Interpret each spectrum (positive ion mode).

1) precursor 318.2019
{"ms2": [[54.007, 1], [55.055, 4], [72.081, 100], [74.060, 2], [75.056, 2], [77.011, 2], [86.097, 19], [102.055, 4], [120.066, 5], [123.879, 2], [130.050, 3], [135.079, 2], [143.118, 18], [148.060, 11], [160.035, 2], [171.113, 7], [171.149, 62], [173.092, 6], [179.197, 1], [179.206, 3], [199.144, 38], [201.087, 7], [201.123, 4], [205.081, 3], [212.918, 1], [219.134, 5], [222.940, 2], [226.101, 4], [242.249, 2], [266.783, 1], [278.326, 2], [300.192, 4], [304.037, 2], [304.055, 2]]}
Likely formula C14H27N3O5 ([M+H]+, ion C14H28N3O5+). (p = 0.97). Retention 4.9 min.
Assigned peaks: 219.134 C9H19N2O4+; 201.123 C9H17N2O3+; 201.087 C8H13N2O4+; 199.144 C10H19N2O2+; 173.092 C7H13N2O3+; 171.149 C9H19N2O+; 171.113 C8H15N2O2+; 148.060 C5H10NO4+; 143.118 C7H15N2O+; 120.066 C4H10NO3+; 102.055 C4H8NO2+; 86.097 C5H12N+; 72.081 C4H10N+

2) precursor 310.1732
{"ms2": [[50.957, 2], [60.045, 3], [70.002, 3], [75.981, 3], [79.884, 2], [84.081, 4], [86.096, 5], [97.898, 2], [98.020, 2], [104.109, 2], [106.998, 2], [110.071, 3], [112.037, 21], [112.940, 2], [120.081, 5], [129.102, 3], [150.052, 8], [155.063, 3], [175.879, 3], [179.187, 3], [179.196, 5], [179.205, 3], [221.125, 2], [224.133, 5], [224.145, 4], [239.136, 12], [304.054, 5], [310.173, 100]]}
Likely formula C13H25N3O4 ([M+Na]+, ion C13H25N3NaO4+). Another ion of the same compound would help confirm this. (p = 0.93). Retention 5.0 min.
Assigned peaks: 310.173 C13H25N3NaO4+ (precursor); 239.136 C10H20N2NaO3+; 221.125 C10H18N2NaO2+; 150.052 C6H9NNaO2+; 129.102 C6H13N2O+; 120.081 C8H10N+; 112.037 C3H7NNaO2+; 110.071 C5H8N3+; 98.020 C2H5NNaO2+; 86.096 C5H12N+; 84.081 C5H10N+; 60.045 C2H6NO+

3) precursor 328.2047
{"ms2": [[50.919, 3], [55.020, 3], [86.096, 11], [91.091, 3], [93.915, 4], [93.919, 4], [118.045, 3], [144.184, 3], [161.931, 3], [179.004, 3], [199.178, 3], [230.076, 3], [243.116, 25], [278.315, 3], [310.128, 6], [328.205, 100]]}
Unknown. Retention 4.8 min.

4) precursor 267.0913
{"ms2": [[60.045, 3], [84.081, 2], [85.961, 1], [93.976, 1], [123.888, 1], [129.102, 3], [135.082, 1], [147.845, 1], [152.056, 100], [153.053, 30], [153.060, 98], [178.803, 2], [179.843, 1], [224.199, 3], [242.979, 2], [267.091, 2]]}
Unassigned. Retention 4.9 min.

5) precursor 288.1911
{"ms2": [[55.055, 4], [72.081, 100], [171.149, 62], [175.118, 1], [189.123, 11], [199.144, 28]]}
Likely formula C13H25N3O4 ([M+H]+, ion C13H26N3O4+). Likely class: Polypeptides. (p = 0.99). Retention 5.0 min.
Assigned peaks: 199.144 C10H19N2O2+; 189.123 C8H17N2O3+; 171.149 C9H19N2O+; 72.081 C4H10N+
Candidates for C13H25N3O4 [M+H]+, with the chance of each: Val-Val-Ala, CC(NC(=O)C(NC(=O)C(N)C(C)C)C(C)C)C(=O)O, p=27%; Val-Ala-Val, CC(NC(=O)C(N)C(C)C)C(=O)NC(C(=O)O)C(C)C, p=7%; something else, p=66%

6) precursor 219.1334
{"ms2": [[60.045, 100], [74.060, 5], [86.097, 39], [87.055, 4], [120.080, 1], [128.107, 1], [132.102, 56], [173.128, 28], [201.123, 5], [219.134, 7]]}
Putatively Serylleucine (C9H18N2O4, [M+H]+): CC(C)CC(NC(=O)C(N)CO)C(=O)O A positional isomer or stereoisomer could give the same spectrum. Belongs to Carboxylic acids and derivatives. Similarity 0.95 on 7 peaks. Retention 4.8 min.
Assigned peaks: 219.134 C9H19N2O4+ (precursor); 201.123 C9H17N2O3+; 173.128 C8H17N2O2+; 132.102 C6H14NO2+; 128.107 C7H14NO+; 87.055 C3H7N2O+; 86.097 C5H12N+; 60.045 C2H6NO+

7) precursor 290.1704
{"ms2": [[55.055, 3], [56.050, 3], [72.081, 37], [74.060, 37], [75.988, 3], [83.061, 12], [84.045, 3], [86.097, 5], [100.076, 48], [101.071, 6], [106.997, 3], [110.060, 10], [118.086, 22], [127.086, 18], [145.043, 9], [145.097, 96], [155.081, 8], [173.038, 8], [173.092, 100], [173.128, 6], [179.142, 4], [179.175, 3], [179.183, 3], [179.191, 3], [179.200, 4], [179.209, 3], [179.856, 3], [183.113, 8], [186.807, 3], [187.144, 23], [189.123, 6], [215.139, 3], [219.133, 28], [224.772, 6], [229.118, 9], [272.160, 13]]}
Likely formula C12H23N3O5 ([M+H]+, ion C12H24N3O5+). Likely class: Carboxylic acids and derivatives. (p = 0.96). Retention 4.8 min.
Assigned peaks: 272.160 C12H22N3O4+; 229.118 C10H17N2O4+; 219.133 C9H19N2O4+; 189.123 C8H17N2O3+; 187.144 C9H19N2O2+; 183.113 C9H15N2O2+; 173.128 C8H17N2O2+; 173.092 C7H13N2O3+; 155.081 C7H11N2O2+; 145.097 C6H13N2O2+; 127.086 C6H11N2O+; 118.086 C5H12NO2+; 110.060 C6H8NO+; 101.071 C4H9N2O+; 100.076 C5H10NO+; 86.097 C5H12N+; 83.061 C4H7N2+; 74.060 C3H8NO+; 72.081 C4H10N+
Candidates for C12H23N3O5 [M+H]+, with the chance of each: Thr-Ala-Val, CC(NC(=O)C(N)C(C)O)C(=O)NC(C(=O)O)C(C)C, p=32%; something else, p=68%

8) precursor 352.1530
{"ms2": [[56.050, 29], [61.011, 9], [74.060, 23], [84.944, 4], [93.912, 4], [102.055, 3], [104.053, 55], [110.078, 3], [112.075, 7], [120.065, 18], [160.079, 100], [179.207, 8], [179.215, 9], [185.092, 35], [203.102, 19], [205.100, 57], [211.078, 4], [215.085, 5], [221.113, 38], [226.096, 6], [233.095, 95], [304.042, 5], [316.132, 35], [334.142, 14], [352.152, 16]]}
Likely formula C13H25N3O6S ([M+H]+, ion C13H26N3O6S+). Likely class: Carboxylic acids and derivatives. (p = 1.00). Retention 4.7 min.
Assigned peaks: 352.152 C13H26N3O6S+ (precursor); 334.142 C13H24N3O5S+; 316.132 C13H22N3O4S+; 233.095 C9H17N2O3S+; 221.113 C8H17N2O5+; 215.085 C9H15N2O2S+; 211.078 C11H15O2S+; 205.100 C8H17N2O2S+; 203.102 C8H15N2O4+; 185.092 C8H13N2O3+; 160.079 C7H14NOS+; 120.065 C4H10NO3+; 112.075 C6H10NO+; 104.053 C4H10NS+; 74.060 C3H8NO+; 61.011 C2H5S+; 56.050 C3H6N+
Candidates for C13H25N3O6S [M+H]+, with the chance of each: Met-Thr-Thr, CSCCC(N)C(=O)NC(C(=O)NC(C(=O)O)C(C)O)C(C)O, p=45%; something else, p=55%

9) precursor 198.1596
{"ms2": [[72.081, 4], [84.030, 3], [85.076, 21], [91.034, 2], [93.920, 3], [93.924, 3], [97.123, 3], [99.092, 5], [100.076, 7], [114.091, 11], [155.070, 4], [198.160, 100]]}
Ion formula C10H20N3O+; adduct and structure open. (p = 0.99). Retention 4.6 min.
Assigned peaks: 198.160 C10H20N3O+ (precursor); 114.091 C6H12NO+; 100.076 C5H10NO+; 99.092 C5H11N2+; 85.076 C4H9N2+; 72.081 C4H10N+

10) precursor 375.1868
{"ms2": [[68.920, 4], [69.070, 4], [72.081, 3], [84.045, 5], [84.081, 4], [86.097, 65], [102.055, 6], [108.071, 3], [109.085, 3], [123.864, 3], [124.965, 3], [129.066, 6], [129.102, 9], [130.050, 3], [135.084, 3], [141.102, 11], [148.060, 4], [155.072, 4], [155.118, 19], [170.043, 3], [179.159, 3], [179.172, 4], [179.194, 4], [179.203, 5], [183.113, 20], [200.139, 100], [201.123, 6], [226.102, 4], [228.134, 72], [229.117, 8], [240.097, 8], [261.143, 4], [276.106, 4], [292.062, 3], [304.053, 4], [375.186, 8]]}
Likely formula C15H26N4O7 ([M+H]+, ion C15H27N4O7+). (p = 0.97). Retention 4.8 min.
Assigned peaks: 375.186 C15H27N4O7+ (precursor); 276.106 C11H18NO7+; 240.097 C10H14N3O4+; 229.117 C10H17N2O4+; 228.134 C10H18N3O3+; 226.102 C6H16N3O6+; 201.123 C9H17N2O3+; 200.139 C9H18N3O2+; 183.113 C9H15N2O2+; 155.118 C8H15N2O+; 148.060 C5H10NO4+; 141.102 C7H13N2O+; 129.102 C6H13N2O+; 129.066 C5H9N2O2+; 102.055 C4H8NO2+; 86.097 C5H12N+; 84.081 C5H10N+; 84.045 C4H6NO+

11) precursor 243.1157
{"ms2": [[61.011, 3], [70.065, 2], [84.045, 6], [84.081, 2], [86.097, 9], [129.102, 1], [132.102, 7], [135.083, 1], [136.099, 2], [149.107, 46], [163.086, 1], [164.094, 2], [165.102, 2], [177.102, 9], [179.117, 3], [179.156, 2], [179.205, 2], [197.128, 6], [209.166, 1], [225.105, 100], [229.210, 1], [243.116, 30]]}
Likely formula C11H18N2O2S ([M+H]+, ion C11H19N2O2S+). (p = 0.95). Retention 5.0 min.
Assigned peaks: 243.116 C11H19N2O2S+ (precursor); 225.105 C11H17N2OS+; 197.128 C10H17N2O2+; 177.102 C10H13N2O+; 149.107 C9H13N2+; 132.102 C6H14NO2+; 86.097 C5H12N+; 84.045 C4H6NO+

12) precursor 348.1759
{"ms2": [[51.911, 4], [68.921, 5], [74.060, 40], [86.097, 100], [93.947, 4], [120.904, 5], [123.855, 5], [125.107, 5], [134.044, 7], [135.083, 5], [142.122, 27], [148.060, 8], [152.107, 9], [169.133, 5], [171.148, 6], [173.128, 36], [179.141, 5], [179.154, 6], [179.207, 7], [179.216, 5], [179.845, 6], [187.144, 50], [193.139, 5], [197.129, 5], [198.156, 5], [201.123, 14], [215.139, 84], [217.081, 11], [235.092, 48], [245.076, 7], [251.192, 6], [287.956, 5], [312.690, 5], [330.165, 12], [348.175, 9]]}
Likely formula C14H25N3O7 ([M+H]+, ion C14H26N3O7+). Likely class: Polypeptides. (p = 0.90). Retention 4.8 min.
Assigned peaks: 348.175 C14H26N3O7+ (precursor); 330.165 C14H24N3O6+; 245.076 C9H13N2O6+; 235.092 C8H15N2O6+; 217.081 C8H13N2O5+; 215.139 C10H19N2O3+; 201.123 C9H17N2O3+; 197.129 C10H17N2O2+; 187.144 C9H19N2O2+; 179.154 C11H19N2+; 173.128 C8H17N2O2+; 171.148 C9H19N2O+; 169.133 C9H17N2O+; 152.107 C9H14NO+; 148.060 C5H10NO4+; 142.122 C8H16NO+; 134.044 C4H8NO4+; 125.107 C7H13N2+; 86.097 C5H12N+; 74.060 C3H8NO+

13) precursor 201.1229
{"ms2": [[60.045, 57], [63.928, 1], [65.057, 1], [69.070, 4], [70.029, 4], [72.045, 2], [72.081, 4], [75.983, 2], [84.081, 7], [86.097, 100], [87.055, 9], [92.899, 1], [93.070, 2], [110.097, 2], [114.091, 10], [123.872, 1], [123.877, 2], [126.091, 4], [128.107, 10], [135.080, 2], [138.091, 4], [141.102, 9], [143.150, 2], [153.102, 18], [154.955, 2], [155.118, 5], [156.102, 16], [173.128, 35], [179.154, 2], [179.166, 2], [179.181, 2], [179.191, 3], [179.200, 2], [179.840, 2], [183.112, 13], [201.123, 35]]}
Ion formula C9H17N2O3+; adduct and structure open. Likely class: Carboxylic acids and derivatives. (p = 1.00). Retention 5.0 min.
Assigned peaks: 201.123 C9H17N2O3+ (precursor); 183.112 C9H15N2O2+; 173.128 C8H17N2O2+; 156.102 C8H14NO2+; 155.118 C8H15N2O+; 153.102 C8H13N2O+; 141.102 C7H13N2O+; 128.107 C7H14NO+; 126.091 C7H12NO+; 114.091 C6H12NO+; 87.055 C3H7N2O+; 86.097 C5H12N+; 84.081 C5H10N+; 69.070 C5H9+; 60.045 C2H6NO+

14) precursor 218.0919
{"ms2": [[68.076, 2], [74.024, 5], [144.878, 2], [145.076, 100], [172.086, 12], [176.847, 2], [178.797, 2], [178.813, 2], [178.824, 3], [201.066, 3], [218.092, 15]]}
Likely formula C11H11N3O2 ([M+H]+, ion C11H12N3O2+). (p = 0.99). Retention 4.7 min.
Assigned peaks: 218.092 C11H12N3O2+ (precursor); 172.086 C10H10N3+; 145.076 C9H9N2+; 74.024 C2H4NO2+
Candidates for C11H11N3O2 [M+H]+, with the chance of each: O=C(O)C1Cc2c([nH]c3ncccc23)CN1, p=13%; 2-amino-3-quinoxalin-2-ylpropanoic acid, NC(Cc1cnc2ccccc2n1)C(=O)O, p=4%; something else, p=83%

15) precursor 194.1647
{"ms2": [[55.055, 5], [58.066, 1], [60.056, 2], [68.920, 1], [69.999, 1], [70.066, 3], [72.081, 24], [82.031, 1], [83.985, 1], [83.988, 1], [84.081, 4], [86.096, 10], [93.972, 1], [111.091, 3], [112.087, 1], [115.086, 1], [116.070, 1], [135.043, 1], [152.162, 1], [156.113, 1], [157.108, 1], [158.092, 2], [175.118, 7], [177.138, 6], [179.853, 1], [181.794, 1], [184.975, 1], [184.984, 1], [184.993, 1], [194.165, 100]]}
Ion formula C11H20N3+; adduct and structure open. (p = 1.00). Retention 5.1 min.
Assigned peaks: 194.165 C11H20N3+ (precursor); 177.138 C11H17N2+; 111.091 C6H11N2+; 86.096 C5H12N+; 84.081 C5H10N+; 72.081 C4H10N+; 70.066 C4H8N+; 58.066 C3H8N+; 55.055 C4H7+

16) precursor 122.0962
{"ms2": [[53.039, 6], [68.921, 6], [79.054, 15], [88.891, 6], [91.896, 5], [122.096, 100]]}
Ion formula C8H12N+; adduct and structure open. (p = 1.00). Retention 4.7 min.
Assigned peaks: 122.096 C8H12N+ (precursor); 79.054 C6H7+; 53.039 C4H5+

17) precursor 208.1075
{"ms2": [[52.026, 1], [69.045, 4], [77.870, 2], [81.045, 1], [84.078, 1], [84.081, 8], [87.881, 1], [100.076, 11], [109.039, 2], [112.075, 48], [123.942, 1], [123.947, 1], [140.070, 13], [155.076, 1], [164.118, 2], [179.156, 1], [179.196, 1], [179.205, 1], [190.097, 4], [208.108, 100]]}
Ion formula C10H14N3O2+; adduct and structure open. (p = 0.99). Retention 5.0 min.
Assigned peaks: 208.108 C10H14N3O2+ (precursor); 190.097 C10H12N3O+; 164.118 C9H14N3+; 140.070 C7H10NO2+; 112.075 C6H10NO+; 100.076 C5H10NO+; 84.081 C5H10N+; 69.045 C3H5N2+

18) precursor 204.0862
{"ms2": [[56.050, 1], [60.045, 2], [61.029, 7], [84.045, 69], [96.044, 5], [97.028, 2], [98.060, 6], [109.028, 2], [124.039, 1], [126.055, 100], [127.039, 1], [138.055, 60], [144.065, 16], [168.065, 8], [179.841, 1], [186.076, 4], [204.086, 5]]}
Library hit: N-acetylglucosamine; C8H15NO6; [M+H-H2O]+; OC1OC(CO)C(O)C(O)C1NC(C)=O. Stereochemistry is not determined. Class: Organooxygen compounds. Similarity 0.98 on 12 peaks. Retention 5.0 min.
Assigned peaks: 204.086 C8H14NO5+ (precursor); 186.076 C8H12NO4+; 168.065 C8H10NO3+; 144.065 C6H10NO3+; 138.055 C7H8NO2+; 127.039 C6H7O3+; 126.055 C6H8NO2+; 124.039 C6H6NO2+; 109.028 C6H5O2+; 98.060 C5H8NO+; 97.028 C5H5O2+; 96.044 C5H6NO+; 84.045 C4H6NO+; 61.029 C2H5O2+; 60.045 C2H6NO+; 56.050 C3H6N+

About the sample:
Run type: pooled QC
Method: positive ionization, MS/MS, C18 HPLC-HRMS
Dataset: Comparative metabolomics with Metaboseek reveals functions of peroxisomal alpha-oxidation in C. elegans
Keywords: metabolomics, C. elegans, alpha-oxidation, beta-oxidation, peroxisome, comparative
Repository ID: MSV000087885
